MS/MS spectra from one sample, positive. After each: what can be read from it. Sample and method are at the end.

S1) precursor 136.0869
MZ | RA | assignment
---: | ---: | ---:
54.0342 | 0.04 | C3H4N+ loss of C4H6N2
56.0497 | 0.04 | C3H6N+ loss of C4H4N2
68.0495 | 0.10 | C4H6N+ loss of C3H4N2
69.0448 | 0.03 | C3H5N2+ loss of C4H5N
70.0841 | 0.02 | 
91.0543 | 0.07 | 
92.0783 | 0.04 | 
93.0448 | 0.03 | C5H5N2+ loss of C2H5N
94.0649 | 0.03 | C6H8N+ loss of CH2N2
95.0604 | 0.26 | C5H7N2+ loss of C2H3N
96.0682 | 0.12 | 
109.0760 | 0.23 | C6H9N2+ loss of HCN
119.0603 | 0.07 | C7H7N2+ loss of NH3
136.0869 | 1.00 | C7H10N3+ precursor
Ion formula C7H10N3+; adduct and structure open. (p = 1.00). It comes off at 14.9 min.

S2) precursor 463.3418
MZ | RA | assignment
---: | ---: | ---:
55.0545 | 0.02 | 
69.0701 | 0.03 | 
83.0857 | 0.03 | 
92.0784 | 0.05 | 
95.0859 | 0.03 | 
111.1173 | 0.04 | 
183.0671 | 0.02 | 
184.0736 | 0.09 | 
189.0908 | 0.04 | 
195.0655 | 0.03 | 
223.0976 | 0.05 | 
237.1114 | 0.15 | C13H17O4+
244.1964 | 0.02 | 
249.1124 | 0.20 | C14H17O4+
263.1269 | 0.04 | 
277.1435 | 0.03 | 
307.1911 | 0.03 | 
343.4048 | 0.02 | 
363.2546 | 0.05 | 
363.4382 | 0.03 | 
365.3219 | 0.03 | 
393.3246 | 0.03 | 
445.3310 | 1.00 | C28H45O4+ loss of H2O
Ion formula C28H47O5+; adduct and structure open. (p = 0.98). It comes off at 15.4 min.

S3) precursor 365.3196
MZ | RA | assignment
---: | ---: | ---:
57.0701 | 0.02 | C4H9+
69.0699 | 0.02 | C5H9+
81.0699 | 0.15 | C6H9+
83.0855 | 0.06 | C6H11+
95.0854 | 0.04 | C7H11+
97.1010 | 0.04 | C7H13+
109.1010 | 0.05 | C8H13+
111.1168 | 0.02 | C8H15+
133.1008 | 0.03 | C10H13+
145.1015 | 0.03 | C11H13+
157.1011 | 0.19 | C12H13+
159.1167 | 0.03 | C12H15+
171.1160 | 0.04 | C13H15+ loss of C14H26
183.1172 | 0.05 | C14H15+ loss of C13H26
184.0735 | 0.02 | 
185.1322 | 0.02 | C14H17+ loss of C13H24
197.1325 | 0.05 | C15H17+ loss of C12H24
199.1483 | 0.07 | C15H19+ loss of C12H22
211.1479 | 0.06 | C16H19+ loss of C11H22
213.1630 | 0.04 | C16H21+ loss of C11H20
215.1786 | 0.02 | C16H23+ loss of C11H18
225.1629 | 0.06 | C17H21+ loss of C10H20
239.1792 | 0.05 | C18H23+ loss of C9H18
252.1879 | 0.03 | C19H24+•
253.1945 | 0.06 | C19H25+ loss of C8H16
255.2103 | 0.03 | C19H27+ loss of C8H14
283.2397 | 0.02 | 
365.3199 | 1.00 | C27H41+ precursor
Ion formula C27H41+; adduct and structure open. This ion alone may not settle the call. (p = 0.95). It comes off at 15.1 min.

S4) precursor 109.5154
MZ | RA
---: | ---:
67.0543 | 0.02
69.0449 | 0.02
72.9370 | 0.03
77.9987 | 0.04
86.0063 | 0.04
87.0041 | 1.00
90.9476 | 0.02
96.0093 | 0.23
Not annotated. It comes off at 15.4 min.

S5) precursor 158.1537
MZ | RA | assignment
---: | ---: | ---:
57.0702 | 0.07 | C4H9+ loss of C5H11NO
74.9377 | 0.02 | 
75.9357 | 0.02 | 
96.8873 | 0.02 | 
102.0914 | 0.29 | C5H12NO+ loss of C4H8
115.9641 | 0.07 | 
116.9609 | 0.04 | 
116.9680 | 0.02 | 
117.9594 | 0.05 | 
133.9744 | 0.05 | 
134.9716 | 0.04 | 
135.9705 | 0.04 | 
158.1540 | 1.00 | C9H20NO+ precursor
Ion C9H20NO+, likely [M+H]+ of C9H19NO; structure open. (p = 0.91). It comes off at 15.1 min.
Structure candidates for C9H19NO [M+H]+, most likely first: N,N-dibutylformamide, CCCCN(C=O)CCCC 10%; N-(2-methylpropyl)pentanamide, CCCCC(=O)NCC(C)C 5%; something else 85%

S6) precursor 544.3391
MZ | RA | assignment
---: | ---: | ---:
86.0964 | 0.06 | C5H12N+
104.1070 | 0.55 | C5H14NO+
184.0734 | 1.00 | C5H15NO4P+
272.2589 | 0.02 | 
526.3311 | 0.06 | 
544.3391 | 0.18 | C28H51NO7P+ precursor
Fragments are those of a lysophosphatidylcholine. Mass fits LPC 20:4, C28H50NO7P, as [M+H]+. It comes off at 15.4 min.

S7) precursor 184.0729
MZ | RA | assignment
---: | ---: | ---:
60.0811 | 0.06 | C3H10N+ loss of C2H5O4P
83.9015 | 0.01 | 
86.0964 | 0.26 | C5H12N+ loss of H3PO4
98.9841 | 0.01 | 
100.9565 | 0.01 | 
115.9641 | 0.02 | 
118.9674 | 0.08 | 
119.9680 | 0.06 | 
125.0000 | 0.13 | C2H6O4P+ loss of C3H9N
133.9745 | 0.01 | 
141.9834 | 0.02 | 
142.9853 | 0.05 | 
151.9582 | 0.01 | 
184.0734 | 1.00 | C5H15NO4P+ precursor
Ion formula C5H15NO4P+; adduct and structure open. Likely class: Organonitrogen compounds. (p = 1.00). It comes off at 15.2 min.

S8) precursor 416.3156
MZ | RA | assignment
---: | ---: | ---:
76.0393 | 1.00 | C2H6NO2+
81.0699 | 0.10 | C6H9+
85.0647 | 0.16 | C5H9O+
95.0856 | 0.08 | C7H11+
107.0853 | 0.07 | C8H11+
109.1011 | 0.05 | C8H13+
121.1010 | 0.04 | C9H13+
135.1171 | 0.09 | C10H15+
145.1021 | 0.04 | 
147.1173 | 0.04 | C11H15+
149.1327 | 0.08 | C11H17+
158.0814 | 0.04 | C7H12NO3+
159.0762 | 0.04 | 
159.1163 | 0.04 | 
161.1326 | 0.04 | 
175.1485 | 0.06 | C13H19+
184.0737 | 0.16 | 
187.1472 | 0.06 | C14H19+
189.1635 | 0.04 | 
201.1634 | 0.06 | C15H21+
213.1640 | 0.11 | C16H21+
215.1790 | 0.06 | C16H23+
227.1793 | 0.06 | C17H23+ loss of C9H19NO3
241.1959 | 0.04 | C18H25+ loss of C8H17NO3
323.2729 | 0.58 | C24H35+ loss of C2H7NO3
341.2837 | 0.41 | C24H37O+ loss of C2H5NO2
398.3082 | 0.06 | 
416.3173 | 0.81 | C26H42NO3+ precursor
Ion formula C26H42NO3+; adduct and structure open. Likely class: Steroids and steroid derivatives. (p = 1.00). It comes off at 14.9 min.

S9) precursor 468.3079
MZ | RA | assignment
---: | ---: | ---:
86.0964 | 0.06 | C5H12N+
92.0814 | 0.02 | 
104.1070 | 0.80 | C5H14NO+
184.0735 | 1.00 | C5H15NO4P+
185.0767 | 0.03 | 
285.2416 | 0.05 | C17H33O3+ loss of C5H14NO4P
450.2993 | 0.12 | C22H45NO6P+ loss of H2O
468.3088 | 0.35 | C22H47NO7P+ precursor
lysophosphatidylcholine; LPC 14:0; C22H46NO7P; [M+H]+. It comes off at 15.4 min.

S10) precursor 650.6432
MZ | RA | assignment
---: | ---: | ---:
184.0733 | 0.02 | 
252.2683 | 0.10 | C17H34N+
264.2684 | 1.00 | C18H34N+
282.2791 | 0.15 | C18H36NO+
368.3875 | 0.02 | 
614.6245 | 0.03 | 
632.6343 | 0.09 | C42H82NO2+ loss of H2O
ceramide; Cer 18:1;O2/24:0; C42H83NO3; [M+H]+. Double-bond positions are not determined. It comes off at 15.0 min.

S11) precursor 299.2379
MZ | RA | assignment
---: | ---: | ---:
62.0604 | 0.06 | 
67.0541 | 0.06 | C5H7+
81.0701 | 0.07 | C6H9+
85.0648 | 0.16 | C5H9O+
95.0856 | 0.08 | C7H11+
109.1017 | 0.05 | C8H13+ loss of C13H18O
128.9368 | 0.05 | 
135.1168 | 0.08 | C10H15+ loss of C11H16O
145.1012 | 0.09 | C11H13+ loss of C10H18O
147.1168 | 0.13 | C11H15+ loss of C10H16O
149.1333 | 0.07 | C11H17+ loss of C10H14O
161.1325 | 0.13 | C12H17+ loss of C9H14O
175.1474 | 0.07 | C13H19+ loss of C8H12O
185.1329 | 0.06 | C14H17+ loss of C7H14O
189.1278 | 0.06 | C13H17O+ loss of C8H14
189.1636 | 0.08 | C14H21+ loss of C7H10O
197.1333 | 0.06 | C15H17+ loss of C6H14O
199.1472 | 0.08 | C15H19+ loss of C6H12O
203.1422 | 0.06 | C14H19O+ loss of C7H12
215.1786 | 0.07 | C16H23+ loss of C5H8O
281.2261 | 0.57 | C21H29+ loss of H2O
299.2372 | 1.00 | C21H31O+ precursor
Level 4: C21H31O+. It comes off at 15.0 min.

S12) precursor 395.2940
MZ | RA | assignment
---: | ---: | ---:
81.0699 | 0.06 | C6H9+
95.0855 | 0.04 | C7H11+
107.0855 | 0.04 | C8H11+
109.1012 | 0.03 | C8H13+
119.0855 | 0.03 | C9H11+
121.1012 | 0.05 | C9H13+
123.0804 | 0.21 | C8H11O+
131.0857 | 0.03 | C10H11+
133.1013 | 0.07 | C10H13+
135.1167 | 0.03 | C10H15+
145.1014 | 0.08 | C11H13+
147.1169 | 0.08 | C11H15+
149.0962 | 0.15 | C10H13O+
151.1117 | 0.03 | C10H15O+
157.1013 | 0.05 | C12H13+
159.1169 | 0.11 | C12H15+
163.1116 | 0.04 | C11H15O+
171.1174 | 0.03 | C13H15+
173.1327 | 0.03 | C13H17+
184.0733 | 0.04 | 
199.1486 | 0.03 | C15H19+ loss of C12H20O2
211.1482 | 0.03 | C16H19+ loss of C11H20O2
213.1641 | 0.04 | C16H21+ loss of C11H18O2
253.1949 | 0.17 | C19H25+ loss of C8H14O2
255.2106 | 0.17 | C19H27+ loss of C8H12O2
271.2057 | 0.27 | C19H27O+ loss of C8H12O
377.2825 | 0.05 | C27H37O+ loss of H2O
395.2943 | 1.00 | C27H39O2+ precursor
Ion formula C27H39O2+; adduct and structure open. Likely class: Steroids and steroid derivatives. (p = 1.00). It comes off at 15.4 min.

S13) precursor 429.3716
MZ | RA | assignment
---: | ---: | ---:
57.0702 | 0.12 | C4H9+
71.0858 | 0.11 | C5H11+
81.0699 | 0.04 | C6H9+
83.0857 | 0.04 | 
85.1012 | 0.08 | C6H13+
95.0856 | 0.06 | C7H11+
97.1011 | 0.05 | C7H13+
109.1013 | 0.04 | 
149.0963 | 0.06 | C10H13O+
151.0754 | 0.03 | 
163.1116 | 0.24 | C11H15O+
165.0910 | 1.00 | C10H13O2+
175.1121 | 0.05 | C12H15O+
177.0908 | 0.09 | C11H13O2+
184.0738 | 0.11 | 
191.1064 | 0.11 | C12H15O2+
201.1266 | 0.05 | C14H17O+
205.1228 | 0.12 | C13H17O2+
215.1443 | 0.04 | 
219.1381 | 0.10 | C14H19O2+
233.1542 | 0.04 | C15H21O2+ loss of C14H28
261.1852 | 0.04 | 
289.2152 | 0.03 | 
393.3145 | 0.03 | 
401.3422 | 0.06 | C27H45O2+ loss of C2H4
405.9628 | 0.08 | 
411.3233 | 0.06 | 
429.3727 | 0.67 | C29H49O2+ precursor
Ion formula C29H49O2+; adduct and structure open. Likely class: Prenol lipids. (p = 0.99). It comes off at 15.3 min.
Structure candidates, most likely first: Cc1c(C)c2c(c(C)c1O)C=CC(C)(CCCC(C)CCCC(C)CCCC(C)C)O2 as [M+H]+ 12%; Tocopherylquinone, CC1=C(C)C(=O)C(CCC(C)(O)CCCC(C)CCCC(C)CCCC(C)C)=C(C)C1=O as [M+H-H2O]+ 9%; Cc1c(C)c2c(c(C)c1O)CCC(C)(CCCC(C)CCCC(C)CCCC(C)(C)O)O2 as [M+H-H2O]+ 4%; 13-hydroxy-alpha-tocopherol, Cc1c(C)c2c(c(C)c1O)CCC(C)(CCCC(C)CCCC(C)CCCC(C)CO)O2 as [M+H-H2O]+ 3%; something else 72%

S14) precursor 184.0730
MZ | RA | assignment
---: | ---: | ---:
60.0811 | 0.07 | C3H10N+ loss of C2H5O4P
74.0223 | 0.01 | 
86.0964 | 0.25 | C5H12N+ loss of H3PO4
100.9565 | 0.01 | 
105.9533 | 0.01 | 
115.9641 | 0.03 | 
118.9675 | 0.08 | 
119.9677 | 0.07 | 
124.9998 | 0.14 | C2H6O4P+ loss of C3H9N
133.9746 | 0.01 | 
141.9834 | 0.02 | 
142.9855 | 0.06 | 
184.0734 | 1.00 | C5H15NO4P+ precursor
Ion formula C5H15NO4P+; adduct and structure open. (p = 1.00). It comes off at 15.3 min.

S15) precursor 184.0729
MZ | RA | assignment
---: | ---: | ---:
60.0811 | 0.05 | C3H10N+ loss of C2H5O4P
86.0964 | 0.27 | C5H12N+ loss of H3PO4
92.0810 | 0.01 | 
98.8700 | 0.01 | 
98.9842 | 0.01 | 
101.0259 | 0.01 | 
115.9641 | 0.03 | 
118.9672 | 0.08 | 
119.9678 | 0.07 | 
124.9998 | 0.15 | C2H6O4P+ loss of C3H9N
133.9742 | 0.01 | 
141.9834 | 0.03 | 
142.9845 | 0.04 | 
162.0165 | 0.01 | 
177.7881 | 0.01 | 
184.0734 | 1.00 | C5H15NO4P+ precursor
Ion formula C5H15NO4P+; adduct and structure open. Likely class: Organonitrogen compounds. (p = 1.00). It comes off at 15.0 min.

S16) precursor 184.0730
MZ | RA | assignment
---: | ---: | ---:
60.0811 | 0.05 | C3H10N+ loss of C2H5O4P
86.0964 | 0.27 | C5H12N+ loss of H3PO4
115.9640 | 0.02 | 
118.9675 | 0.08 | 
119.9675 | 0.08 | 
124.9999 | 0.14 | C2H6O4P+ loss of C3H9N
133.9745 | 0.01 | 
141.9834 | 0.02 | 
142.9851 | 0.04 | 
184.0734 | 1.00 | C5H15NO4P+ precursor
Ion formula C5H15NO4P+; adduct and structure open. Likely class: Organonitrogen compounds. (p = 1.00). It comes off at 15.4 min.

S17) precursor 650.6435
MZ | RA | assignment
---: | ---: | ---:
184.0733 | 0.02 | 
252.2683 | 0.11 | C17H34N+
264.2684 | 1.00 | C18H34N+
282.2789 | 0.15 | C18H36NO+
368.3877 | 0.02 | 
614.6230 | 0.03 | 
632.6337 | 0.09 | C42H82NO2+ loss of H2O
Lipid: Cer 18:1;O2/24:0 (C42H83NO3, [M+H]+). It comes off at 15.1 min.

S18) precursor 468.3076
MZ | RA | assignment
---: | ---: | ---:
60.0809 | 0.02 | 
86.0964 | 0.07 | C5H12N+
104.1070 | 0.81 | C5H14NO+
184.0733 | 1.00 | C5H15NO4P+
285.2427 | 0.04 | 
450.2970 | 0.12 | C22H45NO6P+ loss of H2O
468.3084 | 0.38 | C22H47NO7P+ precursor
[M+H]+ of LPC 14:0, C22H46NO7P (rule-based lipid annotation). Branching and the place of the chain on the backbone are not determined. It comes off at 15.1 min.

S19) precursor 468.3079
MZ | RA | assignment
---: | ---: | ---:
86.0964 | 0.07 | C5H12N+
104.1070 | 0.78 | C5H14NO+
184.0733 | 1.00 | C5H15NO4P+
258.1099 | 0.02 | 
285.2437 | 0.04 | 
450.2973 | 0.11 | C22H45NO6P+ loss of H2O
468.3083 | 0.31 | C22H47NO7P+ precursor
Fragments are those of a lysophosphatidylcholine. Mass fits LPC 14:0, C22H46NO7P, as [M+H]+. Branching and the place of the chain on the backbone are not determined. It comes off at 15.0 min.

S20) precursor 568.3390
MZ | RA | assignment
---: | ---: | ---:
86.0962 | 0.10 | C5H12N+
104.1070 | 0.70 | C5H14NO+
124.9997 | 0.02 | 
184.0733 | 1.00 | C5H15NO4P+
550.3298 | 0.08 | C30H49NO6P+ loss of H2O
568.3403 | 0.24 | C30H51NO7P+ precursor
LPC 22:6, C30H50NO7P, [M+H]+; lysophosphatidylcholine by its class-specific fragments. It comes off at 15.2 min.

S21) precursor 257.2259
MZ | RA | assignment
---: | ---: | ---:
61.8883 | 0.02 | 
77.0241 | 0.02 | 
81.0698 | 0.03 | C6H9+ loss of C13H20
83.0857 | 0.05 | C6H11+ loss of C13H18
92.0806 | 0.03 | 
95.0853 | 0.02 | C7H11+ loss of C12H18
109.1010 | 0.03 | C8H13+ loss of C11H16
121.1011 | 0.06 | C9H13+ loss of C10H16
123.1162 | 0.02 | C9H15+ loss of C10H14
135.1165 | 0.06 | C10H15+ loss of C9H14
147.1167 | 0.07 | C11H15+ loss of C8H14
149.1326 | 0.05 | C11H17+ loss of C8H12
161.1322 | 0.11 | C12H17+ loss of C7H12
175.1483 | 0.19 | C13H19+ loss of C6H10
201.1629 | 0.03 | C15H21+ loss of C4H8
203.0779 | 0.02 | 
211.7882 | 0.02 | 
216.2225 | 0.04 | 
216.9643 | 0.03 | 
257.2263 | 1.00 | C19H29+ precursor
Ion formula C19H29+; adduct and structure open. (p = 1.00). It comes off at 15.0 min.
Structure candidates, most likely first: Androstane-3,17-diol, CC12CCC3C(CCC4CC(O)CCC43C)C1CCC2O as [M+H-2H2O]+ 8%; CC12CCCC1C1CC=C3CC(O)CCC3(C)C1CC2 as [M+H-H2O]+ 8%; CC12CCCC=C1CCC1C2CCC2(C)C(O)CCC12 as [M+H-H2O]+ 8%; something else 76%

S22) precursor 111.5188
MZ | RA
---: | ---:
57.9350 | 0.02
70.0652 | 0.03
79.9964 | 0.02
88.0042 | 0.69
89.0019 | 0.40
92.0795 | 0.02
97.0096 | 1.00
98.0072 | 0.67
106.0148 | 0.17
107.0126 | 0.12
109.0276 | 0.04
Unknown. It comes off at 15.4 min.

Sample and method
Species: Homo sapiens
Preparation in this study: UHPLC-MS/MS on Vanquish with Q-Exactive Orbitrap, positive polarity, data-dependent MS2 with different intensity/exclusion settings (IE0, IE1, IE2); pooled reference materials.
Sample: material: meconium; method: LC-MS/MS positive, data-dependent MS2 setting IE1
Project: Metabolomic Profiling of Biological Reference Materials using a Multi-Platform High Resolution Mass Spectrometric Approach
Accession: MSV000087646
